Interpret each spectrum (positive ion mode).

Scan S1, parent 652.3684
m/z 652.3652(100) (precursor),314.1707(72),217.1179(65) (C9H17N2O4+),208.1078(28) (C10H14N3O2+),322.1759(22),70.0646(21) (C4H8N+),86.0962(14) (C5H12N+),339.2023(13) (C16H27N4O4+),276.1706(12) (C15H22N3O2+),209.0920(11) (C10H13N2O3+),315.1747(11),181.0969(10) (C9H13N2O2+),211.1438(9) (C11H19N2O2+),321.1905(8),226.1182(8) (C10H16N3O3+),183.1494(7),180.1128(7) (C9H14N3O+),218.1219(7),195.1127(6) (C10H15N2O2+),634.3552(5) (C30H48N7O8+ loss of H2O),198.1235(5) (C9H16N3O2+),207.0997(5)
Assignment: Likely formula C30H49N7O9 ([M+H]+, ion C30H50N7O9+). Confidence 0.95. RT 2.8 min.
Structure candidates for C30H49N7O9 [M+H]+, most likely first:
CC(C)CC(NC(=O)C1CCCN1C(=O)C(N)CCC(N)=O)C(=O)N1CCCC1C(=O)N1CCCC1C(=O)NC(C(=O)O)C(C)O (in silico) 0.16
something else 0.84

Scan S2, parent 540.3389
m/z 540.3375(100) (precursor),183.1484(46),211.1435(45) (C11H19N2O2+),70.0646(40) (C4H8N+),427.2543(26) (C20H35N4O6+),86.0959(23) (C5H12N+),330.2018(21) (C15H28N3O5+),126.0543(14) (C6H8NO2+),98.0595(12) (C5H8NO+),233.1493(7) (C10H21N2O4+),195.1119(7) (C10H15N2O2+),308.1966(6) (C16H26N3O3+),428.2564(5),212.1467(5),312.1909(5) (C15H26N3O4+),184.1516(4),167.1173(4) (C9H15N2O+),331.2045(4),421.2800(3) (C22H37N4O4+),215.1383(3) (C10H19N2O3+),326.2069(2) (C16H28N3O4+),229.1544(2) (C11H21N2O3+)
Assignment: Likely formula C26H45N5O7 ([M+H]+, ion C26H46N5O7+). Confidence 0.97. RT 3.7 min.
Structure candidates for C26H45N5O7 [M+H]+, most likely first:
CCC(C)C(N)C(=O)N1CCCC1C(=O)N1CCCC1C(=O)NC(CC(C)C)C(=O)NC(C(=O)O)C(C)O 0.46
CCC(C)C(N)C(=O)N1CCCC1C(=O)N1CCCC1C(=O)NC(C(=O)NC(C(=O)O)C(C)O)C(C)CC (in silico) 0.04
CC(C)CC(N)C(=O)N1CCCC1C(=O)N1CCCC1C(=O)NC(CC(C)C)C(=O)NC(C(=O)O)C(C)O (in silico) 0.03
something else 0.47

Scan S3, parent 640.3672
m/z 640.3640(100) (precursor),212.1025(46) (C9H14N3O3+),183.1487(45),211.1436(33) (C11H19N2O2+),70.0647(21) (C4H8N+),316.1859(21),86.0962(11) (C5H12N+),325.1868(11) (C15H25N4O4+),309.1559(8),184.1079(8) (C8H14N3O2+),308.1603(8),195.0759(7) (C9H11N2O3+),87.0545(5) (C3H7N2O+),184.1517(5),219.1331(5) (C9H19N2O4+),167.0811(5) (C8H11N2O2+),213.1052(4),422.2395(4) (C20H32N5O5+),307.1755(3),317.1901(3),264.1343(3) (C13H18N3O3+),292.1292(2)
Assignment: Likely formula C29H49N7O9 ([M+H]+, ion C29H50N7O9+). Class: Polypeptides. Confidence 1.00. RT 3.7 min.

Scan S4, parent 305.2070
m/z 305.2062(100) (precursor),100.0752(88) (C5H10NO+),163.1071(54) (C6H15N2O3+),84.0804(24) (C5H10N+),287.1959(24) (C14H27N2O4+ loss of H2O),130.0859(18) (C6H12NO2+),145.0967(13) (C6H13N2O2+),128.0701(12) (C6H10NO2+),97.1009(8) (C7H13+),82.0648(6) (C5H8N+),101.0782(6),83.0851(5) (C6H11+),164.1101(5),288.1998(4),70.0642(4) (C4H8N+),117.1011(4) (C5H13N2O+),125.0957(3),259.2014(3),110.0600(2),241.1890(2),131.0890(2)
Assignment: Likely formula C14H28N2O5 ([M+H]+, ion C14H29N2O5+). Confidence 0.99. RT 4.0 min.

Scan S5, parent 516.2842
m/z 516.2837(100) (precursor),201.1052(70) (C9H17N2OS+),153.1016(64) (C8H13N2O+),70.0647(42) (C4H8N+),229.0999(31),217.1361(24) (C10H21N2OS+),86.0959(21) (C5H12N+),342.1840(14) (C16H28N3O3S+),288.1911(11) (C13H26N3O4+),172.1149(8) (C9H18NS+),120.0805(7),104.0521(7) (C4H10NS+),175.1070(7) (C7H15N2O3+),110.0710(6) (C5H8N3+),229.1542(6) (C11H21N2O3+),129.1019(6) (C6H13N2O+),202.1082(5),230.1041(5),154.1045(5),244.1274(4),218.1386(4),171.1137(4)
Assignment: Likely formula C23H41N5O6S ([M+H]+, ion C23H42N5O6S+). Confidence 1.00. RT 4.1 min.
Structure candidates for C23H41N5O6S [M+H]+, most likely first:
CSCCC(NC(=O)C1CCCN1)C(=O)NC(CC(C)C)C(=O)NCC(=O)NC(C(=O)O)C(C)C (in silico) 0.13
CCC(C)C(NC(=O)C(CCSC)NC(=O)C1CCCN1)C(=O)NCC(=O)NC(C(=O)O)C(C)C (in silico) 0.03
something else 0.84

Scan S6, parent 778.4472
m/z 778.4435(100) (precursor),340.1609(87),326.2066(74),226.1182(50) (C10H16N3O3+),229.1540(43) (C11H21N2O3+),70.0647(16) (C4H8N+),341.1634(15),425.2504(14),327.2101(13),453.2452(11),211.1436(8) (C11H19N2O2+),243.1083(8) (C9H15N4O4+),183.1487(7),198.1234(6) (C9H16N3O2+),230.1579(6),227.1217(6),212.1026(5) (C9H14N3O3+),115.0857(5) (C5H11N2O+),437.2153(4),522.3030(4),86.0960(3),312.1661(3)
Assignment: Likely formula C36H59N9O10 ([M+H]+, ion C36H60N9O10+). Class: Polypeptides. Confidence 0.94. RT 4.2 min.

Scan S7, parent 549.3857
m/z 275.1967(100) (C13H27N2O4+),131.0813(31) (C5H11N2O2+),276.1999(14),149.0921(13) (C5H13N2O3+),114.0545(10) (C5H8NO2+),116.0703(10) (C5H10NO2+),86.0598(7) (C4H8NO+),70.0650(4),85.0759(3),132.0657(2),127.1116(2)
Assignment: Ion formula C26H53N4O8+; adduct and structure open. Confidence 0.98. RT 5.2 min.

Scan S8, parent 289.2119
m/z 100.0754(100) (C5H10NO+),163.1077(76) (C6H15N2O3+),289.2124(74) (precursor),84.0805(25) (C5H10N+),145.0970(22) (C6H13N2O2+),130.0861(18) (C6H12NO2+),128.0705(15) (C6H10NO2+),82.0651(7),164.1106(6),127.1116(5) (C8H15O+),101.0786(5),117.1018(4),70.0648(3),226.1805(3) (C13H24NO2+ loss of CH5NO2),110.0598(3),243.2075(2),271.2018(2)
Assignment: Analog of Lys-C8:0 (CCCCCCCC(=O)NC(CCCCN)C(=O)O); mass difference +15.9949, +O. So [M+H]+ of C14H28N2O4. The link is tentative. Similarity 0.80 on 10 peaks. RT 5.5 min.

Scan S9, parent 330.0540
m/z 144.0440(100) (C9H6NO+),330.0539(19) (precursor),111.9848(17) (C4H2NOS+),141.0114(16) (C5H5N2OS+),145.0473(9),116.0703(9),284.0483(8) (C14H10N3O2S+ loss of CH2O2),158.0920(7),70.0647(7),175.1187(6),187.0170(6),273.0327(4) (C13H9N2O3S+ loss of C2H3NO),255.0218(4) (C13H7N2O2S+ loss of C2H5NO2),112.0866(4),130.0973(3),169.0063(3),116.0491(3),270.2063(2),129.9957(2),115.0865(2)
Assignment: Ion formula C15H12N3O4S+; adduct and structure open. Class: Carboxylic acids and derivatives. Confidence 1.00. RT 6.8 min.

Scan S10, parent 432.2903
m/z 432.2896(100) (precursor),134.0602(83) (C8H8NO+),106.0651(41) (C7H8N+),150.0546(19) (C8H8NO2+),174.0907(14) (C11H12NO+),146.0974(11),159.1163(10) (C12H15+),123.0808(7) (C8H11O+),109.0643(6) (C7H9O+),118.0646(6) (C8H8N+),160.1124(6) (C11H14N+),414.2775(6) (C29H36NO+ loss of H2O),121.1010(5) (C9H13+),107.0852(5) (C8H11+),151.1115(5) (C10H15O+),147.1168(5) (C11H15+),148.0753(4) (C9H10NO+)
Assignment: The ion is best explained as C29H38NO2+. RT 12.6 min.

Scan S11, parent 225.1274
m/z 147.0803(100) (C10H11O+ loss of C6H6),91.0538(31) (C7H7+),119.0861(20) (C9H11+),128.0617(19) (C10H8+•),107.0495(13) (C7H7O+),148.0839(11),117.0696(8) (C9H9+),225.1277(7) (precursor),129.0692(7) (C10H9+ loss of C6H8O),105.0697(5) (C8H9+)
Assignment: Ion formula C16H17O+; adduct and structure open. Confidence 1.00. RT 13.0 min.

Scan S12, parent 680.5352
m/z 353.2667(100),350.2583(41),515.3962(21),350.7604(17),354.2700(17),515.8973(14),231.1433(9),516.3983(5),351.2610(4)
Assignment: Unknown. RT 14.1 min.

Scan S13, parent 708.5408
m/z 367.2820(100) (C22H39O4+),368.2856(19),708.5391(13) (precursor),162.0762(8) (C6H12NO4+),180.0863(7) (C6H14NO5+),222.0975(3)
Assignment: Ion formula C41H74NO8+; adduct and structure open. Confidence 0.98. RT 15.5 min.

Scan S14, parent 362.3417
m/z 362.3411(100) (precursor),100.1109(11) (C6H14N+),95.0850(11) (C7H11+),83.0847(10) (C6H11+),81.0693(10) (C6H9+),97.1001(6) (C7H13+)
Assignment: Likely formula C24H43NO ([M+H]+, ion C24H44NO+). Confidence 0.98. RT 16.2 min.

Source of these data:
Organism or sample type: Burkholderia
Mass spectrometer: impact
Preparation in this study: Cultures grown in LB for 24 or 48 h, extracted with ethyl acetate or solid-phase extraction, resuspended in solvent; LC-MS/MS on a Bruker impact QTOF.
Time: 48 h
Medium: LB
Extract: solid-phase extraction
Strain: Burkholderia thailandensis E264
Project: Burkholderia trimethoprim LB
Tags: Burkholderia, Trimethoprim
Repository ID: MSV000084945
